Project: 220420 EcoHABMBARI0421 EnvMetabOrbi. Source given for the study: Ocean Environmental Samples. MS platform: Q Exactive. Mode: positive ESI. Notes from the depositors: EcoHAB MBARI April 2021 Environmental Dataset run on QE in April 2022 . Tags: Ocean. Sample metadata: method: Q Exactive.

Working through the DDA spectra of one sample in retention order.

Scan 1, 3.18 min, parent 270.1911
103.0755: 100 = C5H11O2+, 253.1648: 73 = C11H25O6+, 89.0598: 69 = C4H9O2+, 133.0860: 44 = C6H13O3+, 147.1017: 28 = C7H15O3+, 177.1123: 7 = C8H17O4+, 209.1387: 3
Call: [M+NH4]+ of C11H24O6: 2,5,8,11,14-Pentaoxahexadecan-16-ol, COCCOCCOCCOCCOCCO.
Possible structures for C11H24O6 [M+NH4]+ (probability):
2,5,8,11,14-Pentaoxahexadecan-16-ol, COCCOCCOCCOCCOCCO (0.95)
none of these (0.05)

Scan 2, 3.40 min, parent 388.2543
89.0598: 100 = C4H9O2+, 133.0860: 70 = C6H13O3+, 371.2280: 28 = C16H35O9+, 177.1123: 18 = C8H17O4+, 87.0442: 4 = C4H7O2+, 283.1753: 3
Call: [M+NH4]+ of C16H34O9: Octaethylene glycol, OCCOCCOCCOCCOCCOCCOCCOCCO. Class: Organooxygen compounds.
Possible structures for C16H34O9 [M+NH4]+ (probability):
Octaethylene glycol, OCCOCCOCCOCCOCCOCCOCCOCCO (0.91)
none of these (0.09)

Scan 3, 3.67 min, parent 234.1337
199.0965: 100 = C10H15O4+, 153.0912: 59 = C9H13O2+, 217.1072: 36 = C10H17O5+, 125.0962: 31 = C8H13O+, 171.1018: 28 = C9H15O3+, 181.0859: 20 = C10H13O3+, 173.0812: 11 = C8H13O4+, 143.1067: 11 = C8H15O2+, 83.0857: 10 = C6H11+, 97.1012: 9 = C7H13+
Call: Ion formula C10H20NO5+; adduct and structure open.

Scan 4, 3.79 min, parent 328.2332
89.0598: 100 = C4H9O2+, 133.0860: 47 = C6H13O3+, 311.2065: 27 = C14H31O7+, 87.0442: 19 = C4H7O2+, 147.1017: 15 = C7H15O3+, 103.0755: 13 = C5H11O2+, 177.1119: 12 = C8H17O4+, 253.1651: 11 = C11H25O6+, 195.1228: 8 = C8H19O5+, 191.1278: 5
Call: C14H34NO7+; most likely C14H30O7 as [M+NH4]+. No structure assigned. Class: Organooxygen compounds.
Possible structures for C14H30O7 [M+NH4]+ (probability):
OCCCOCCOCCOCCOCCOCCCO (0.10)
OCCCOCCCOCCOCCOCCOCCO (in silico) (0.05)
CC(O)COC(C)COCCOCCOCCOCCO (in silico) (0.04)
none of these (0.81)

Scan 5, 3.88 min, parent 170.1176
97.1013: 100 = C7H13+, 107.0857: 97 = C8H11+, 125.0963: 93 = C8H13O+, 170.1178: 70 = precursor, 83.0858: 50 = C6H11+, 124.1123: 46 = C8H14N+, 79.0545: 44 = C6H7+, 135.0806: 43 = C9H11O+, 142.1229: 31 = C8H16NO+, 153.0913: 19 = C9H13O2+
Call: Ion formula C9H16NO2+; adduct and structure open.

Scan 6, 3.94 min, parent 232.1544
214.1439: 100 = C11H20NO3+, 196.1334: 66 = C11H18NO2+, 133.1013: 28 = C10H13+, 170.1544: 20 = C10H20NO+, 179.1066: 20 = C11H15O2+, 151.1115: 15 = C10H15O+, 172.1331: 14 = C9H18NO2+, 168.1385: 14 = C10H18NO+, 109.1016: 13 = C8H13+, 215.1283: 13 = C11H19O4+
Call: Ion formula C11H22NO4+; adduct and structure open.

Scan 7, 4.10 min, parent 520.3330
89.0598: 100 = C4H9O2+, 133.0860: 69 = C6H13O3+, 177.1122: 17 = C8H17O4+, 87.0442: 10 = C4H7O2+, 503.3065: 9 = C22H47O12+, 131.0704: 4 = C6H11O3+, 221.1385: 3 = C10H21O5+
Call: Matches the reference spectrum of undecaethylene glycol. Formula C22H46O12, ion [M+NH4]+, structure O(CCOCCO)CCOCCOCCOCCOCCOCCOCCOCCOCCO.

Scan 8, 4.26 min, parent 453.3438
453.3439: 100 = precursor, 435.3333: 70 = C24H43N4O3+, 322.2498: 36 = C18H32N3O2+, 209.1652: 32 = C12H21N2O+, 114.0913: 27 = C6H12NO+, 226.1919: 11 = C12H24N3O+, 228.1605: 9 = C12H22NO3+, 96.0808: 8 = C6H10N+, 113.1075: 6 = C6H13N2+, 227.1752: 5 = C12H23N2O2+
Call: Ion formula C24H45N4O4+; adduct and structure open. Class: Lactams.

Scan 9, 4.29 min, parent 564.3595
89.0598: 100 = C4H9O2+, 133.0860: 68 = C6H13O3+, 177.1123: 18 = C8H17O4+, 87.0442: 12 = C4H7O2+, 547.3326: 8 = C24H51O13+, 131.0704: 4 = C6H11O3+, 221.1386: 3 = C10H21O5+
Call: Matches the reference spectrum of dodecaethylene glycol. Formula C24H50O13, ion [M+NH4]+, structure OCCOCCOCCOCCOCCOCCOCCOCCOCCOCCOCCOCCO.

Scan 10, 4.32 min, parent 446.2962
103.0755: 100 = C5H11O2+, 89.0598: 88 = C4H9O2+, 133.0860: 62 = C6H13O3+, 147.1017: 40 = C7H15O3+, 429.2698: 18 = C19H41O10+, 177.1123: 16 = C8H17O4+, 87.0442: 7 = C4H7O2+, 446.2964: 3 = precursor
Call: C19H44NO10+; most likely C19H40O10 as [M+NH4]+. No structure assigned.
Possible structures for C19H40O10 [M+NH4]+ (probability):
nonaethylene glycol monomethyl ether, COCCOCCOCCOCCOCCOCCOCCOCCOCCO (0.50)
none of these (0.50)

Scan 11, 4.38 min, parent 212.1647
97.0649: 100 = C6H9O+, 212.1642: 76 = precursor, 195.1381: 56 = C12H19O2+, 109.1012: 23 = C8H13+, 87.0442: 15 = C4H7O2+, 177.1274: 14 = C12H17O+, 91.0542: 11 = C7H7+, 141.1385: 9, 93.0698: 8 = C7H9+, 107.0853: 7 = C8H11+
Call: Ion formula C12H22NO2+; adduct and structure open.

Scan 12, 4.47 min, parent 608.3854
89.0598: 100 = C4H9O2+, 133.0860: 69 = C6H13O3+, 177.1123: 17 = C8H17O4+, 87.0442: 15 = C4H7O2+, 591.3591: 6, 131.0704: 5, 175.0968: 3, 221.1386: 3 = C10H21O5+
Call: C26H54O14, [M+NH4]+: HO-PEG13-OH or an isomer (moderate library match). OCCOCCOCCOCCOCCOCCOCCOCCOCCOCCOCCOCCOCCO

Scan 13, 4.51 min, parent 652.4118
89.0598: 100 = C4H9O2+, 133.0860: 63 = C6H13O3+, 87.0442: 18 = C4H7O2+, 177.1123: 14 = C8H17O4+, 131.0704: 5 = C6H11O3+, 635.3856: 4 = C28H59O15+
Call: Level 3: C28H58O15 | [M+NH4]+ | HO-PEG14-OH or isomer | OCCOCCOCCOCCOCCOCCOCCOCCOCCOCCOCCOCCOCCOCCO

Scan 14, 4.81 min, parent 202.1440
142.1592: 100, 90.0551: 60 = C3H8NO2+, 184.1334: 44 = C10H18NO2+, 121.1013: 17 = C9H13+, 139.1119: 11 = C9H15O+, 138.1279: 9 = C9H16N+, 166.1228: 6 = C10H16NO+, 149.0963: 6 = C10H13O+, 156.1385: 5 = C9H18NO+, 93.0700: 4
Call: C10H20NO3+; most likely C10H19NO3 as [M+H]+. No structure assigned.

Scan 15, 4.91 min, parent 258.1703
241.1438: 100 = C13H21O4+, 177.1277: 95 = C12H17O+, 223.1331: 90 = C13H19O3+, 153.1277: 71 = C10H17O+, 240.1590: 66 = C13H22NO3+, 205.1221: 53 = C13H17O2+, 159.1173: 47 = C12H15+, 195.1380: 33 = C12H19O2+, 135.1171: 28 = C10H15+, 93.0700: 23 = C7H9+
Call: Ion formula C13H24NO4+; adduct and structure open.

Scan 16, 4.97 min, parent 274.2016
274.2015: 100 = precursor, 214.1804: 74 = C12H24NO2+, 116.0707: 42 = C5H10NO2+, 102.0551: 21 = C4H8NO2+, 239.1281: 15, 193.1225: 14 = C12H17O2+, 221.1176: 10, 162.0763: 9 = C6H12NO4+, 175.1117: 5 = C12H15O+, 257.1384: 5
Call: C14H28NO4+; most likely C14H27NO4 as [M+H]+. No structure assigned. Class: Carboxylic acids and derivatives.
Possible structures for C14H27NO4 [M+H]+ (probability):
3-[2-carboxyethyl(octyl)amino]propanoic acid, CCCCCCCCN(CCC(=O)O)CCC(=O)O (0.36)
3-[2-carboxyethyl(2-ethylhexyl)amino]propanoic acid, CCCCC(CC)CN(CCC(=O)O)CCC(=O)O (0.18)
none of these (0.46)

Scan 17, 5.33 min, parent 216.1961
216.1961: 100 = precursor, 142.1593: 62 = C9H20N+, 104.0707: 19 = C4H10NO2+, 198.1854: 17 = C12H24NO+, 198.1490: 6, 100.0758: 3 = C5H10NO+, 199.1329: 2
Call: C12H26NO2+; most likely C12H25NO2 as [M+H]+. No structure assigned.

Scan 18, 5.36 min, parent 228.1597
147.1171: 100 = C11H15+, 165.1277: 46 = C11H17O+, 175.1120: 28 = C12H15O+, 211.1331: 25 = C12H19O3+, 228.1592: 24 = precursor, 193.1227: 22 = C12H17O2+, 157.1014: 19 = C12H13+, 81.0702: 17 = C6H9+, 123.1171: 15 = C9H15+, 105.0700: 13 = C8H9+
Call: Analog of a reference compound (NC(CCCCCC(=O)O)CCCCC(=O)O); mass difference -18.0106, -H2O. That gives C12H22NO3+. Likely change: water lost: an anhydro form, or an in-source dehydration ion of the same compound. The link is tentative.

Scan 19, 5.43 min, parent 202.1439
170.1177: 100 = C9H16NO2+, 125.0962: 46 = C8H13O+, 97.1013: 32 = C7H13+, 107.0856: 30 = C8H11+, 135.0805: 24 = C9H11O+, 153.0911: 20 = C9H13O2+, 152.1071: 13 = C9H14NO+, 142.1228: 13 = C8H16NO+, 83.0857: 9 = C6H11+, 124.1122: 9 = C8H14N+
Call: Ion formula C10H20NO3+; adduct and structure open.

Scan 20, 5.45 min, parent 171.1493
171.1494: 100 = precursor, 100.1122: 80 = C6H14N+, 89.0711: 69 = C3H9N2O+, 142.1466: 29, 83.0858: 13 = C6H11+, 113.1075: 8 = C6H13N2+, 86.0967: 5 = C5H12N+
Call: C9H19N2O+; most likely C9H18N2O as [M+H]+. No structure assigned.
Possible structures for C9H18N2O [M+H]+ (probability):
1-Cyclohexyl-3-ethylurea, CCNC(=O)NC1CCCCC1 (0.23)
2-amino-N-cyclohexylpropanamide, CC(N)C(=O)NC1CCCCC1 (0.07)
none of these (0.70)

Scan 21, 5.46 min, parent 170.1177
97.1013: 100 = C7H13+, 107.0856: 95 = C8H11+, 125.0962: 93 = C8H13O+, 170.1178: 70 = precursor, 83.0857: 47 = C6H11+, 135.0805: 45 = C9H11O+, 124.1122: 45 = C8H14N+, 79.0545: 38 = C6H7+, 142.1229: 32 = C8H16NO+, 152.1070: 19 = C9H14NO+
Call: Ion formula C9H16NO2+; adduct and structure open. Possibly formed in the source. Co-elutes with 19, which gives this ion as a fragment: possibly formed in the source.

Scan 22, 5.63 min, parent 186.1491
137.0963: 100 = C9H13O+, 186.1491: 97 = precursor, 109.1014: 84 = C8H13+, 95.0857: 79 = C7H11+, 119.0857: 55 = C9H11+, 154.1228: 37 = C9H16NO+, 93.0700: 24 = C7H9+, 91.0544: 24 = C7H7+, 134.0966: 14 = C9H12N+, 136.1122: 9 = C9H14N+
Call: Ion formula C10H20NO2+; adduct and structure open.

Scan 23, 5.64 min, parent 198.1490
198.1489: 100 = precursor, 135.1169: 92 = C10H15+, 152.1435: 85 = C10H18N+, 153.1275: 38 = C10H17O+, 107.0856: 33 = C8H11+, 93.0700: 30 = C7H9+, 97.0649: 23 = C6H9O+, 180.1383: 22 = C11H18NO+, 170.1541: 19 = C10H20NO+, 95.0856: 18 = C7H11+
Call: Ion formula C11H20NO2+; adduct and structure open.

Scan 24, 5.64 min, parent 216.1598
198.1490: 100 = C11H20NO2+, 135.1169: 28 = C10H15+, 152.1435: 26 = C10H18N+, 180.1384: 16 = C11H18NO+, 153.1275: 15 = C10H17O+, 170.1541: 9 = C10H20NO+, 107.0856: 7 = C8H11+, 93.0700: 6 = C7H9+, 97.0649: 6 = C6H9O+, 163.1119: 5 = C11H15O+
Call: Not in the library, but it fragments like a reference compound (CCCC(C)CC(CN)CC(=O)O) offset by +27.9949 = +CO. That gives C11H21NO3 ([M+H]+). The link is tentative.

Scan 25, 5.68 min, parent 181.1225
181.1223: 100 = precursor, 121.1013: 67 = C9H13+, 163.1120: 45 = C11H15O+, 123.0806: 39 = C8H11O+, 135.1170: 20 = C10H15+, 107.0856: 13 = C8H11+, 93.0700: 13 = C7H9+, 145.1016: 12 = C11H13+, 109.0649: 9 = C7H9O+, 95.0859: 8 = C7H11+
Call: Ion formula C11H17O2+; adduct and structure open.

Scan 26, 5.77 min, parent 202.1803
149.1327: 100 = C11H17+, 167.1432: 52 = C11H19O+, 83.0857: 43 = C6H11+, 107.0856: 24 = C8H11+, 93.0700: 23 = C7H9+, 184.1697: 20 = C11H22NO+, 97.0649: 19 = C6H9O+, 111.0805: 18 = C7H11O+, 81.0701: 18 = C6H9+, 121.1013: 18 = C9H13+
Call: Ion formula C11H24NO2+; adduct and structure open.

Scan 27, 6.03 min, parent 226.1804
226.1806: 100 = precursor, 180.1748: 76 = C12H22N+, 163.1485: 34 = C12H19+, 81.0702: 26 = C6H9+, 95.0859: 24 = C7H11+, 208.1700: 21 = C13H22NO+, 83.0858: 21 = C6H11+, 107.0855: 20 = C8H11+, 97.1011: 14 = C7H13+, 209.1169: 14
Call: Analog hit: Brassylic acid | O=C(O)CCCCCCCCCCCC(=O)O | [M+H-H2O]+ | delta -0.9840 | +HN -O. Ion formula C13H24NO2+. The formula is firmer than the structure.

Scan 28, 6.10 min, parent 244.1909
209.1538: 100 = C13H21O2+, 133.1012: 68 = C10H13+, 173.1326: 41 = C13H17+, 81.0701: 38 = C6H9+, 191.1430: 31 = C13H19O+, 149.1327: 27 = C11H17+, 163.1484: 27 = C12H19+, 95.0857: 24 = C7H11+, 107.0855: 24 = C8H11+, 121.1013: 23 = C9H13+
Call: C13H26NO3+; most likely C13H22O3 as [M+NH4]+. No structure assigned.
Possible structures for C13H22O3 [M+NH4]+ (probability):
tridecane-2,7,12-trione, CC(=O)CCCCC(=O)CCCCC(C)=O (0.28)
none of these (0.72)

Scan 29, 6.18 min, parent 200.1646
81.0701: 100 = C6H9+, 95.0856: 80 = C7H11+, 137.1326: 41 = C10H17+, 147.1170: 40 = C11H15+, 165.1276: 36 = C11H17O+, 85.0650: 29 = C5H9O+, 183.1380: 17 = C11H19O2+, 123.1169: 11 = C9H15+, 105.0699: 10 = C8H9+, 119.0857: 9 = C9H11+
Call: Ion formula C11H22NO2+; adduct and structure open.

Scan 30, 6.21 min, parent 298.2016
262.1805: 100 = C16H24NO2+, 219.1383: 97 = C14H19O2+, 191.1433: 60 = C13H19O+, 163.1484: 16 = C12H19+, 280.1909: 14 = C16H26NO3+, 173.1328: 10 = C13H17+, 135.0805: 7 = C9H11O+, 121.1014: 7 = C9H13+, 149.0963: 7 = C10H13O+, 107.0857: 5 = C8H11+
Call: Ion formula C16H28NO4+; adduct and structure open.
